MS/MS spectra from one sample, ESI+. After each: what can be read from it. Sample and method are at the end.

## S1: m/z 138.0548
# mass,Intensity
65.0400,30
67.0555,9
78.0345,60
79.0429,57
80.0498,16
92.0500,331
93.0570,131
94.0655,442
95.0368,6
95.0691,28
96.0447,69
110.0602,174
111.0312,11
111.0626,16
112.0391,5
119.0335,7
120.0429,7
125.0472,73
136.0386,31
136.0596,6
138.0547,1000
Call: Ion formula C7H8NO2+; adduct and structure open. (p = 1.00). Elutes at 0.3 min.
Peak assignments: m/z 78.0345 C5H4N+ (loss of C2H4O2); m/z 92.0500 C6H6N+ (loss of CH2O2); m/z 93.0570 C6H7N+•; m/z 94.0655 C6H8N+ (loss of CO2); m/z 96.0447 C5H6NO+ (loss of C2H2O); m/z 110.0602 C6H8NO+ (loss of CO); m/z 125.0472 C6H7NO2+•; m/z 138.0547 C7H8NO2+ (precursor)

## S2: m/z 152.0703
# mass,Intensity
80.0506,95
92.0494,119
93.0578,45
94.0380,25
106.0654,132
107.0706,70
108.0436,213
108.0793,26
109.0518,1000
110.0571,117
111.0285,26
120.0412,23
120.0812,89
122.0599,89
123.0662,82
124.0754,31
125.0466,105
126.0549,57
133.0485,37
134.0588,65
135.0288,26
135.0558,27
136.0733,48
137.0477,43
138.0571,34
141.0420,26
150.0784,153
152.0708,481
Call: Ion formula C8H10NO2+; adduct and structure open. (p = 0.99). Elutes at 0.3 min.
Peak assignments: m/z 92.0494 C6H6N+ (loss of C2H4O2); m/z 106.0654 C7H8N+ (loss of CH2O2); m/z 108.0436 C6H6NO+ (loss of C2H4O); m/z 109.0518 C6H7NO+•; m/z 122.0599 C7H8NO+ (loss of CH2O); m/z 125.0466 C6H7NO2+•; m/z 126.0549 C6H8NO2+ (loss of C2H2); m/z 152.0708 C8H10NO2+ (precursor)

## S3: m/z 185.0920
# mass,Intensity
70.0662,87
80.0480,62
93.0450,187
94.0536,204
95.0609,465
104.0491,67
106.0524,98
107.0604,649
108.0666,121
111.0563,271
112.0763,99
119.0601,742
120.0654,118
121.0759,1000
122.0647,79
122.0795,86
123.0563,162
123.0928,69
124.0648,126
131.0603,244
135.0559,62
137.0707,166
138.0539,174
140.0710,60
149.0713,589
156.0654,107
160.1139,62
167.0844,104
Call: Ion C8H13N2O3+, likely [M+H]+ of C8H12N2O3; structure open. Class: Diazines. (p = 0.99). Elutes at 0.4 min.
Possible structures for C8H12N2O3 [M+H]+ (probability): 4-pyrazin-2-ylbutane-1,2,3-triol, OCC(O)C(O)Cc1cnccn1 0.49; 3-[3-(hydroxymethyl)pyrazin-2-yl]propane-1,2-diol, OCc1nccnc1CC(O)CO 0.04; something else 0.47
Peak assignments: m/z 93.0450 C5H5N2+ (loss of C3H8O3); m/z 95.0609 C5H7N2+ (loss of C3H6O3); m/z 104.0491 C7H6N+ (loss of CH7NO3); m/z 107.0604 C6H7N2+ (loss of C2H6O3); m/z 112.0763 C6H10NO+ (loss of C2H3NO2); m/z 119.0601 C7H7N2+ (loss of CH6O3); m/z 121.0759 C7H9N2+ (loss of CH2O2 + H2O); m/z 131.0603 C8H7N2+ (loss of 3 H2O); m/z 135.0559 C7H7N2O+ (loss of CH6O2); m/z 137.0707 C7H9N2O+ (loss of CH4O2); m/z 138.0539 C7H8NO2+ (loss of CH5NO); m/z 140.0710 C7H10NO2+ (loss of CH3NO); m/z 149.0713 C8H9N2O+ (loss of 2 H2O); m/z 156.0654 C7H10NO3+ (loss of CH3N)

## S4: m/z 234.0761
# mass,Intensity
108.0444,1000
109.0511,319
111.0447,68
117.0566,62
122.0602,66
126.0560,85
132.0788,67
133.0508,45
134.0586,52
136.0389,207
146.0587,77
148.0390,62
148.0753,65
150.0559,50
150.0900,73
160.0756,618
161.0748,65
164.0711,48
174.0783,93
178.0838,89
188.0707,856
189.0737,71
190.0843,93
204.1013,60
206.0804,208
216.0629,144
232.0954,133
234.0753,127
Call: Ion formula C12H12NO4+; adduct and structure open. (p = 0.99). Elutes at 0.4 min.
Peak assignments: m/z 108.0444 C6H6NO+ (loss of C6H6O3); m/z 109.0511 C6H7NO+•; m/z 111.0447 C6H7O2+ (loss of C6H5NO2); m/z 122.0602 C7H8NO+ (loss of C5H4O3); m/z 136.0389 C7H6NO2+ (loss of C5H6O2); m/z 148.0390 C8H6NO2+ (loss of C4H6O2); m/z 148.0753 C9H10NO+ (loss of C3H2O3); m/z 160.0756 C10H10NO+ (loss of C2H2O3); m/z 164.0711 C9H10NO2+ (loss of C3H2O2); m/z 188.0707 C11H10NO2+ (loss of CH2O2); m/z 206.0804 C11H12NO3+ (loss of CO); m/z 234.0753 C12H12NO4+ (precursor)

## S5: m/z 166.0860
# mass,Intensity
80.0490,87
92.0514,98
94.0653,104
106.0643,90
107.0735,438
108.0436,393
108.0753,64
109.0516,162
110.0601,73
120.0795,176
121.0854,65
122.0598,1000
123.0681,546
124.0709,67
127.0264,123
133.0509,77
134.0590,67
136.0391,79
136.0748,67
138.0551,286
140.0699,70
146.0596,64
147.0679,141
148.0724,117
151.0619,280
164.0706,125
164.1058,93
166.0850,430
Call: Ion C9H12NO2+, likely [M+H]+ of C9H11NO2; structure open. (p = 0.77). Elutes at 0.4 min.
Peak assignments: m/z 80.0490 C5H6N+ (loss of C4H6O2); m/z 94.0653 C6H8N+ (loss of C3H4O2); m/z 106.0643 C7H8N+ (loss of C2H4O2); m/z 107.0735 C7H9N+•; m/z 108.0436 C6H6NO+ (loss of C3H6O); m/z 109.0516 C6H7NO+•; m/z 110.0601 C6H8NO+ (loss of C3H4O); m/z 122.0598 C7H8NO+ (loss of C2H4O); m/z 123.0681 C7H9NO+•; m/z 134.0590 C8H8NO+ (loss of CH4O); m/z 136.0391 C7H6NO2+ (loss of C2H6); m/z 136.0748 C8H10NO+ (loss of CH2O); m/z 138.0551 C7H8NO2+ (loss of C2H4); m/z 140.0699 C7H10NO2+ (loss of C2H2); m/z 147.0679 C9H9NO+•; m/z 151.0619 C8H9NO2+•; m/z 166.0850 C9H12NO2+ (precursor)

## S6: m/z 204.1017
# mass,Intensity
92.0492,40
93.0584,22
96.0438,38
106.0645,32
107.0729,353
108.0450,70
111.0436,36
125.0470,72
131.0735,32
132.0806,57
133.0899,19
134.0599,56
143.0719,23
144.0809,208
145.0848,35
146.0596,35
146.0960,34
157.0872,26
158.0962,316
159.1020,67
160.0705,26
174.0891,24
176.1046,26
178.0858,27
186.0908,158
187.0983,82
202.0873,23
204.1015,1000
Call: Ion formula C12H14NO2+; adduct and structure open. (p = 0.99). Elutes at 0.4 min.
Possible structures for C12H13NO2 [M+H]+ (probability): Cc1ccc(Cc2ccc(CO)o2)cn1 (in silico) 0.11; something else 0.89
Peak assignments: m/z 92.0492 C6H6N+ (loss of C6H8O2); m/z 96.0438 C5H6NO+ (loss of C7H8O); m/z 106.0645 C7H8N+ (loss of C5H6O2); m/z 107.0729 C7H9N+•; m/z 108.0450 C6H6NO+ (loss of C6H8O); m/z 111.0436 C6H7O2+ (loss of C6H7N); m/z 125.0470 C6H7NO2+•; m/z 132.0806 C9H10N+ (loss of C3H4O2); m/z 134.0599 C8H8NO+ (loss of C4H6O); m/z 144.0809 C10H10N+ (loss of C2H4O2); m/z 146.0596 C9H8NO+ (loss of C3H6O); m/z 146.0960 C10H12N+ (loss of C2H2O2); m/z 158.0962 C11H12N+ (loss of CH2O2); m/z 178.0858 C10H12NO2+ (loss of C2H2); m/z 186.0908 C12H12NO+ (loss of H2O); m/z 187.0983 C12H13NO+•; m/z 204.1015 C12H14NO2+ (precursor)

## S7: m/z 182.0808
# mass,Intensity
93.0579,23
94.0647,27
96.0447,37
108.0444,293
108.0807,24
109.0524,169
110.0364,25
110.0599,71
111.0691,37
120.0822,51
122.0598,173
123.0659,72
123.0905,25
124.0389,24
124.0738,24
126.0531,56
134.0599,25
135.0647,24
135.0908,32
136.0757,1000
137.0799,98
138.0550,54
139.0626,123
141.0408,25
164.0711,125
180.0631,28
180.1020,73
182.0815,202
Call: Ion C9H12NO3+, likely [M+H]+ of C9H11NO3; structure open. (p = 0.93). Elutes at 0.4 min.
Peak assignments: m/z 108.0444 C6H6NO+ (loss of C3H6O2); m/z 109.0524 C6H7NO+•; m/z 110.0599 C6H8NO+ (loss of C3H4O2); m/z 122.0598 C7H8NO+ (loss of C2H4O2); m/z 136.0757 C8H10NO+ (loss of CH2O2); m/z 138.0550 C7H8NO2+ (loss of C2H4O); m/z 139.0626 C7H9NO2+•; m/z 164.0711 C9H10NO2+ (loss of H2O); m/z 182.0815 C9H12NO3+ (precursor)

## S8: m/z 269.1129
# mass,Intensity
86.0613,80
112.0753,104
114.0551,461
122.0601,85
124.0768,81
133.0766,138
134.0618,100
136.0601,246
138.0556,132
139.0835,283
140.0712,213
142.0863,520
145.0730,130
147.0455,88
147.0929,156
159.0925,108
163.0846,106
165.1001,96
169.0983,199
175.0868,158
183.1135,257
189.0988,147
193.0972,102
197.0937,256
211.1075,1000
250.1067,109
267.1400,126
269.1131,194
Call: Tentative composition C12H17N2O5+. (p = 0.69). Elutes at 0.4 min.
Peak assignments: m/z 112.0753 C6H10NO+ (loss of C6H7NO4); m/z 114.0551 C5H8NO2+ (loss of C7H9NO3); m/z 122.0601 C7H8NO+ (loss of C5H9NO4); m/z 133.0766 C8H9N2+ (loss of C4H8O5); m/z 136.0601 C4H10NO4+ (loss of C8H7NO); m/z 138.0556 C7H8NO2+ (loss of C5H9NO3); m/z 140.0712 C7H10NO2+ (loss of C5H7NO3); m/z 142.0863 C7H12NO2+ (loss of C5H5NO3); m/z 175.0868 C10H11N2O+ (loss of C2H6O4); m/z 183.1135 C9H15N2O2+ (loss of C3H2O3); m/z 193.0972 C10H13N2O2+ (loss of C2H4O3); m/z 211.1075 C10H15N2O3+ (loss of C2H2O2); m/z 269.1131 C12H17N2O5+ (precursor)

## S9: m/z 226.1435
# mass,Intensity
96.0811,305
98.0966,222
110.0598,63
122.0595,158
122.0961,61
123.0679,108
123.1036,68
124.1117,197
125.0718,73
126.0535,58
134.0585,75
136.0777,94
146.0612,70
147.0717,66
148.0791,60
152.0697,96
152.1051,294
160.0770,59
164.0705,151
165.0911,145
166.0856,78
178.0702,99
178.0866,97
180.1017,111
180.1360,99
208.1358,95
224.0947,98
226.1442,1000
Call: Ion formula C12H20NO3+; adduct and structure open. (p = 0.97). Elutes at 0.5 min.
Peak assignments: m/z 96.0811 C6H10N+ (loss of C6H10O3); m/z 98.0966 C6H12N+ (loss of C6H8O3); m/z 110.0598 C6H8NO+ (loss of C6H12O2); m/z 122.0595 C7H8NO+ (loss of C5H12O2); m/z 122.0961 C8H12N+ (loss of C4H8O3); m/z 123.0679 C7H9NO+•; m/z 124.1117 C8H14N+ (loss of C4H6O3); m/z 152.0697 C8H10NO2+ (loss of C4H10O); m/z 164.0705 C9H10NO2+ (loss of C3H10O); m/z 165.0911 C10H13O2+ (loss of C2H7NO); m/z 166.0856 C9H12NO2+ (loss of C3H8O); m/z 178.0866 C10H12NO2+ (loss of C2H8O); m/z 180.1017 C10H14NO2+ (loss of C2H6O); m/z 226.1442 C12H20NO3+ (precursor)

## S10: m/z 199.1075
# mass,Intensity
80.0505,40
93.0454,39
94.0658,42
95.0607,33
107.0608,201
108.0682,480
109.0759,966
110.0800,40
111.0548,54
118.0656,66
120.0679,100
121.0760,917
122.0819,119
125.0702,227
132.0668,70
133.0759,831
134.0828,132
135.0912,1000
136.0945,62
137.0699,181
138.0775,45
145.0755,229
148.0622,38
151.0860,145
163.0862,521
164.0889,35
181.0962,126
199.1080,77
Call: Ion C9H15N2O3+, likely [M+H]+ of C9H14N2O3; structure open. (p = 1.00). Elutes at 0.5 min.
Possible structures for C9H14N2O3 [M+H]+ (probability): 2-Methyl-3-(2',3',4'-trihydroxybutyl)pyrazine, Cc1nccnc1CC(O)C(O)CO 0.36; 4-(6-methylpyrazin-2-yl)butane-1,2,3-triol, Cc1cncc(CC(O)C(O)CO)n1 0.17; something else 0.47
Peak assignments: m/z 94.0658 C6H8N+ (loss of C3H7NO3); m/z 107.0608 C6H7N2+ (loss of C3H8O3); m/z 108.0682 C6H8N2+•; m/z 109.0759 C6H9N2+ (loss of C3H6O3); m/z 111.0548 C5H7N2O+ (loss of C4H8O2); m/z 118.0656 C8H8N+ (loss of CH7NO3); m/z 120.0679 C7H8N2+•; m/z 121.0760 C7H9N2+ (loss of C2H6O3); m/z 125.0702 C6H9N2O+ (loss of C3H6O2); m/z 133.0759 C8H9N2+ (loss of CH6O3); m/z 134.0828 C8H10N2+•; m/z 135.0912 C8H11N2+ (loss of CH2O2 + H2O); m/z 137.0699 C7H9N2O+ (loss of C2H6O2); m/z 145.0755 C9H9N2+ (loss of 3 H2O); m/z 151.0860 C8H11N2O+ (loss of CH4O2); m/z 163.0862 C9H11N2O+ (loss of 2 H2O); m/z 181.0962 C9H13N2O2+ (loss of H2O); m/z 199.1080 C9H15N2O3+ (precursor)

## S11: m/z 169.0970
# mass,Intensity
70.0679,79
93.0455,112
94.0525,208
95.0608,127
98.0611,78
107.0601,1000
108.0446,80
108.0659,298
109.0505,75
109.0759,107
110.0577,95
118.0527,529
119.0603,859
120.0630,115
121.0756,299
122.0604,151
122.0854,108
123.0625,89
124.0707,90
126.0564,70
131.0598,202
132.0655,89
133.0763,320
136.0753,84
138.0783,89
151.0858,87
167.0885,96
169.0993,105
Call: Ion C8H13N2O2+, likely [M+H]+ of C8H12N2O2; structure open. Class: Diazines. (p = 0.97). Elutes at 0.5 min.
Possible structures for C8H12N2O2 [M+H]+ (probability): 2-[3-(2-hydroxyethyl)pyrazin-2-yl]ethanol, OCCc1nccnc1CCO 0.32; something else 0.68
Peak assignments: m/z 93.0455 C5H5N2+ (loss of C3H8O2); m/z 94.0525 C5H6N2+•; m/z 95.0608 C5H7N2+ (loss of C3H6O2); m/z 107.0601 C6H7N2+ (loss of C2H6O2); m/z 108.0446 C6H6NO+ (loss of C2H7NO); m/z 109.0759 C6H9N2+ (loss of C2H4O2); m/z 118.0527 C7H6N2+•; m/z 119.0603 C7H7N2+ (loss of CH6O2); m/z 121.0756 C7H9N2+ (loss of CH4O2); m/z 122.0604 C7H8NO+ (loss of CH5NO); m/z 133.0763 C8H9N2+ (loss of 2 H2O); m/z 151.0858 C8H11N2O+ (loss of H2O)

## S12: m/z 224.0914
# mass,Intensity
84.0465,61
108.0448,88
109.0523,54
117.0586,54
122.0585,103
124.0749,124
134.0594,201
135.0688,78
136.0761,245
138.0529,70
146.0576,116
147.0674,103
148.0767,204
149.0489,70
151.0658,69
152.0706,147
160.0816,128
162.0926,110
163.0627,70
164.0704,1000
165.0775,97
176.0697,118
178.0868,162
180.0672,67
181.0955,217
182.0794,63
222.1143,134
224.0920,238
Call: Ion formula C11H14NO4+; adduct and structure open. (p = 0.97). Elutes at 0.6 min.
Peak assignments: m/z 108.0448 C6H6NO+ (loss of C5H8O3); m/z 124.0749 C7H10NO+ (loss of C4H4O3); m/z 134.0594 C8H8NO+ (loss of C3H6O3); m/z 136.0761 C8H10NO+ (loss of C3H4O3); m/z 147.0674 C9H9NO+•; m/z 152.0706 C8H10NO2+ (loss of C3H4O2); m/z 164.0704 C9H10NO2+ (loss of C2H4O2); m/z 176.0697 C10H10NO2+ (loss of CH4O2); m/z 178.0868 C10H12NO2+ (loss of CH2O2); m/z 224.0920 C11H14NO4+ (precursor)

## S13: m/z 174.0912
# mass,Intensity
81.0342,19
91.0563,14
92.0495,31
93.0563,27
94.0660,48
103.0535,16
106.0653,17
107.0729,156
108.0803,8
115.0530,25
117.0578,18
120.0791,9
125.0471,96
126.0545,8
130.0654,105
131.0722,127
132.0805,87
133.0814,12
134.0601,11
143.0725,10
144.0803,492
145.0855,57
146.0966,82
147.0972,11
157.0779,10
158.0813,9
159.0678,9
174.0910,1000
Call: Ion formula C11H12NO+; adduct and structure open. (p = 0.99). Elutes at 0.6 min.
Peak assignments: m/z 92.0495 C6H6N+ (loss of C5H6O); m/z 107.0729 C7H9N+•; m/z 130.0654 C9H8N+ (loss of C2H4O); m/z 131.0722 C9H9N+•; m/z 132.0805 C9H10N+ (loss of C2H2O); m/z 144.0803 C10H10N+ (loss of CH2O); m/z 146.0966 C10H12N+ (loss of CO); m/z 174.0910 C11H12NO+ (precursor)

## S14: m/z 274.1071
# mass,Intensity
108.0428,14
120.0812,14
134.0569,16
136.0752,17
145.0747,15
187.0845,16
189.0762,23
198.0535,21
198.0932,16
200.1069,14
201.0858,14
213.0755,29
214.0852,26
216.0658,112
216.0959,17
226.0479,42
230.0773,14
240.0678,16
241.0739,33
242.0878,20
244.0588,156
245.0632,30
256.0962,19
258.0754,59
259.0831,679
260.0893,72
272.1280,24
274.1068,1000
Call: Ion C15H16NO4+, likely [M+H]+ of C15H15NO4; structure open. (p = 0.97). Elutes at 0.6 min.
Peak assignments: m/z 216.0658 C12H10NO3+ (loss of C3H6O); m/z 244.0588 C13H10NO4+ (loss of C2H6); m/z 258.0754 C14H12NO4+ (loss of CH4); m/z 259.0831 C14H13NO4+•; m/z 274.1068 C15H16NO4+ (precursor)

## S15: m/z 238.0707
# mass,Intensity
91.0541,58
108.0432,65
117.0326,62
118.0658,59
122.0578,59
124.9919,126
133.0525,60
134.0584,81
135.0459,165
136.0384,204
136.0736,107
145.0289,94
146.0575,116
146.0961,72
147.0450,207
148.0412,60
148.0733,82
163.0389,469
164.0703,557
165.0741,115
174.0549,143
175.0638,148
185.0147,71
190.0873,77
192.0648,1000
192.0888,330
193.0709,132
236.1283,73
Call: Ion C11H12NO5+, likely [M+H]+ of C11H11NO5; structure open. (p = 0.92). Elutes at 0.7 min.
Peak assignments: m/z 91.0541 C7H7+ (loss of C4H5NO5); m/z 117.0326 C8H5O+ (loss of C3H7NO4); m/z 118.0658 C8H8N+ (loss of C3H4O5); m/z 136.0384 C7H6NO2+ (loss of C4H6O3); m/z 145.0289 C9H5O2+ (loss of C2H7NO3); m/z 164.0703 C9H10NO2+ (loss of C2H2O3); m/z 174.0549 C10H8NO2+ (loss of CH2O2 + H2O); m/z 192.0648 C10H10NO3+ (loss of CH2O2)

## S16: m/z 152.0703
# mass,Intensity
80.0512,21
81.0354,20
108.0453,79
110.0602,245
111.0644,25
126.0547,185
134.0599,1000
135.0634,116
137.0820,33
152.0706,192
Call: Ion C8H10NO2+, likely [M+H]+ of C8H9NO2; structure open. (p = 0.98). Elutes at 0.9 min.
Peak assignments: m/z 110.0602 C6H8NO+ (loss of C2H2O); m/z 126.0547 C6H8NO2+ (loss of C2H2); m/z 134.0599 C8H8NO+ (loss of H2O); m/z 152.0706 C8H10NO2+ (precursor)

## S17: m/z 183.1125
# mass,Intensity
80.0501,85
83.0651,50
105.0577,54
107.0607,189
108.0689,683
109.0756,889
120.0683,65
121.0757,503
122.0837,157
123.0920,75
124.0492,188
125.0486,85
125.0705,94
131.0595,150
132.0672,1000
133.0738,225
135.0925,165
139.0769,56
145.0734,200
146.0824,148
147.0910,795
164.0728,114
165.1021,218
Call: Ion C9H15N2O2+, likely [M+H]+ of C9H14N2O2; structure open. (p = 0.98). Elutes at 0.9 min.
Peak assignments: m/z 80.0501 C5H6N+ (loss of C4H9NO2); m/z 107.0607 C6H7N2+ (loss of C3H8O2); m/z 108.0689 C6H8N2+•; m/z 109.0756 C6H9N2+ (loss of C3H6O2); m/z 121.0757 C7H9N2+ (loss of C2H6O2); m/z 122.0837 C7H10N2+•; m/z 123.0920 C7H11N2+ (loss of C2H4O2); m/z 125.0705 C6H9N2O+ (loss of C3H6O); m/z 131.0595 C8H7N2+ (loss of CH8O2); m/z 132.0672 C8H8N2+•; m/z 135.0925 C8H11N2+ (loss of CH4O2); m/z 147.0910 C9H11N2+ (loss of 2 H2O); m/z 165.1021 C9H13N2O+ (loss of H2O)

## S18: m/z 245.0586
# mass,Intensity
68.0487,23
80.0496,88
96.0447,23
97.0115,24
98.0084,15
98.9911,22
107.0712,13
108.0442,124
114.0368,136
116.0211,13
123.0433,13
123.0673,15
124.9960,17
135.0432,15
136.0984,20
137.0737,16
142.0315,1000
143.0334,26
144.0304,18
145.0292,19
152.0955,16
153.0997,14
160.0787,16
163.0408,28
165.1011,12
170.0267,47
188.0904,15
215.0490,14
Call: Ion C9H13N2O4S+, likely [M+H]+ of C9H12N2O4S; structure open. (p = 0.98). Elutes at 0.9 min.
Possible structures for C9H12N2O4S [M+H]+ (probability): O=C(O)CNC(=O)C1CSC2CCC(=O)N21 (in silico) 0.10; O=C(O)CNC(=O)C12CCC(=O)N1CCS2 (in silico) 0.05; something else 0.85
Peak assignments: m/z 80.0496 C5H6N+ (loss of C4H7NO4S); m/z 108.0442 C6H6NO+ (loss of C3H7NO3S); m/z 114.0368 C5H8NS+ (loss of C4H5NO4); m/z 142.0315 C6H8NOS+ (loss of C3H5NO3); m/z 170.0267 C7H8NO2S+ (loss of C2H5NO2)

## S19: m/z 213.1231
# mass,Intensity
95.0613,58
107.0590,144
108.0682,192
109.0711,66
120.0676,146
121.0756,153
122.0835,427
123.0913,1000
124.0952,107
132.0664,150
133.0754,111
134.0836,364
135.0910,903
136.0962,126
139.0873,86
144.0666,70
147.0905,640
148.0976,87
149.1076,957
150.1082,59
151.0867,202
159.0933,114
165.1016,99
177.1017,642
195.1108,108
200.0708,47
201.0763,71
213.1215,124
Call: Ion C10H17N2O3+, likely [M+H]+ of C10H16N2O3; structure open. (p = 0.98). Elutes at 0.9 min.
Possible structures for C10H16N2O3 [M+H]+ (probability): 4-(5,6-dimethylpyrazin-2-yl)butane-1,2,3-triol, Cc1ncc(CC(O)C(O)CO)nc1C 0.13; Cc1cnc(C)c(CC(O)C(O)CO)n1 (in silico) 0.06; Cc1cnc(CC(O)C(O)CO)c(C)n1 (in silico) 0.03; something else 0.78
Peak assignments: m/z 108.0682 C6H8N2+•; m/z 120.0676 C7H8N2+•; m/z 121.0756 C7H9N2+ (loss of C3H8O3); m/z 122.0835 C7H10N2+•; m/z 123.0913 C7H11N2+ (loss of C3H6O3); m/z 133.0754 C8H9N2+ (loss of C2H8O3); m/z 134.0836 C8H10N2+•; m/z 135.0910 C8H11N2+ (loss of C2H6O3); m/z 139.0873 C7H11N2O+ (loss of C3H6O2); m/z 147.0905 C9H11N2+ (loss of CH6O3); m/z 148.0976 C6H14NO3+ (loss of C4H3N); m/z 149.1076 C9H13N2+ (loss of CH2O2 + H2O); m/z 151.0867 C8H11N2O+ (loss of C2H6O2); m/z 165.1016 C9H13N2O+ (loss of CH4O2); m/z 177.1017 C10H13N2O+ (loss of 2 H2O); m/z 213.1215 C10H17N2O3+ (precursor)

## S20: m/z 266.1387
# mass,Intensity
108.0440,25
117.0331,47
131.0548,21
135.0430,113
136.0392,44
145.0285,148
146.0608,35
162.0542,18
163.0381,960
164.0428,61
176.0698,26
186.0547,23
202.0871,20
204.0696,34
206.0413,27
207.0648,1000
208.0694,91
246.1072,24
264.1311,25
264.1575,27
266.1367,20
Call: C14H20NO4, [M]+: Caffeoylcholine or an isomer (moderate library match). C[N+](C)(C)CCOC(=O)C=Cc1ccc(O)c(O)c1. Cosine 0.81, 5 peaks. Elutes at 1.0 min.
Peak assignments: m/z 117.0331 C8H5O+ (loss of C6H15NO3); m/z 135.0430 C8H7O2+ (loss of C6H13NO2); m/z 145.0285 C9H5O2+ (loss of C5H15NO2); m/z 207.0648 C11H11O4+ (loss of C3H9N)

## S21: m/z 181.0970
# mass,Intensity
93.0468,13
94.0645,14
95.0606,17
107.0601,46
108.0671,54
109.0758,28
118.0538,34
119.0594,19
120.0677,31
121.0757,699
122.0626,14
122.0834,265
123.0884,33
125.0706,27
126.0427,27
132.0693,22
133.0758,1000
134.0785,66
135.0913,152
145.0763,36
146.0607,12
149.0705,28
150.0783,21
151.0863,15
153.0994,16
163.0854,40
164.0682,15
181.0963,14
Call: Ion formula C9H13N2O2+; adduct and structure open. (p = 1.00). Elutes at 1.0 min.
Peak assignments: m/z 107.0601 C6H7N2+ (loss of C3H6O2); m/z 121.0757 C7H9N2+ (loss of C2H4O2); m/z 122.0834 C7H10N2+•; m/z 133.0758 C8H9N2+ (loss of CH4O2); m/z 135.0913 C8H11N2+ (loss of CH2O2); m/z 163.0854 C9H11N2O+ (loss of H2O); m/z 181.0963 C9H13N2O2+ (precursor)

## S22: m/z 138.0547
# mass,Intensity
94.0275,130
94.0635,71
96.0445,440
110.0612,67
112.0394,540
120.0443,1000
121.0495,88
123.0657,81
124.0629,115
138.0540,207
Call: Ion formula C7H8NO2+; adduct and structure open. (p = 1.00). Elutes at 1.2 min.
Peak assignments: m/z 96.0445 C5H6NO+ (loss of C2H2O); m/z 112.0394 C5H6NO2+ (loss of C2H2); m/z 120.0443 C7H6NO+ (loss of H2O); m/z 138.0540 C7H8NO2+ (precursor)

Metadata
Species: Coffea arabica
Mass spectrometer: maXis
This injection: material: brewed liquid coffee; caffeine: caffeinated; method: C18 reverse phase UHPLC, maXis Impact HD, ESI positive; extract: ethanol-water (9:1); latitude and longitude as deposited: 32.87 N, 117.23 W
Title: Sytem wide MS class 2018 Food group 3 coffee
Tags: coffee, food, GFOP
